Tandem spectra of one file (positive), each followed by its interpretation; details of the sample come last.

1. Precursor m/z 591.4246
Top	411.3611 [C29H47O+]
High	412.3626
Mid	589.4232
Low	101.0706	115.0748	288.2000	413.3625 [C25H49O4+]	429.3769	589.3797	591.4257 [precursor]
Likely formula C35H58O7 ([M+H]+, ion C35H59O7+). Observed at 430 s.
Structure candidates for C35H58O7 [M+H]+, most likely first: 47% CCC(CCC(C)C1CCC2C3C(=O)C=C4CC(OC5OC(CO)C(O)C(O)C5O)CCC4(C)C3CCC12C)C(C)C | 53% not listed

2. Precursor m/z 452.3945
Top	435.3678 [C24H51O6+ (NH3 lost)]
Mid	133.0845	177.1082	239.1501 [C10H23O6+]	436.3719	437.3701
Low	89.0600	111.0767	128.1451	141.1621	149.1431	164.0779	197.2131	207.2113 [C15H27+]	211.0953	220.0183	240.1588	267.0818	282.2267	285.2848	316.2046	349.3196	407.3001	416.2180
Composition C24H54NO6+; not identified further. This ion alone may not settle the call. Observed at 435 s.

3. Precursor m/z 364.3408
Top	347.3155 [C20H43O4+ (NH3 lost)]
High	151.0958 [C6H15O4+]
Mid	89.0591	133.0885	348.3138
Low	107.0724	125.0588	135.1151	175.1415	189.1579	209.0832	233.0202	253.1158	287.2858	349.3144
Likely formula C20H42O4 ([M+NH4]+, ion C20H46NO4+). Likely class: Organooxygen compounds. Observed at 438 s.
Structure candidates for C20H42O4 [M+NH4]+, most likely first: 47% 2-[2-(2-tetradecoxyethoxy)ethoxy]ethanol, CCCCCCCCCCCCCCOCCOCCOCCO | 53% not listed

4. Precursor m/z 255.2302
Top	237.2224 [C16H29O+ (H2O lost)]
High	219.2094 [C16H27+ (2 H2O lost)]	255.2264
Mid	93.0689 [C7H9+]	97.1034	101.0613	109.1024	115.0757 [C6H11O2+]	139.1116 [C9H15O+]	143.1001	149.1305	151.1475 [C11H19+]	157.1275	163.1490	171.1783	185.1518	199.1695 [C12H23O2+ (C4H8 lost)]	238.2204
Low	95.0845 [C7H11+]	107.0821	111.0831	111.1150	115.1113 [C7H15O+]	121.0986	125.0947 [C8H13O+]	127.1071	135.1146	137.1335 [C10H17+]	153.1338	158.1277	177.1574	181.1532	185.1297	195.1694	220.2154	239.2478
Composition C16H31O2+; not identified further. Observed at 427 s.

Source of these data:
Organism or sample type: Homo sapiens
Acquired on: maXis
Preparation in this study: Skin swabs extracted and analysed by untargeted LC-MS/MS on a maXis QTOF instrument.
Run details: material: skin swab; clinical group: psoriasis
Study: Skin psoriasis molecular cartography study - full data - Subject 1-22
Tags: Skin, Psoriasis
Repository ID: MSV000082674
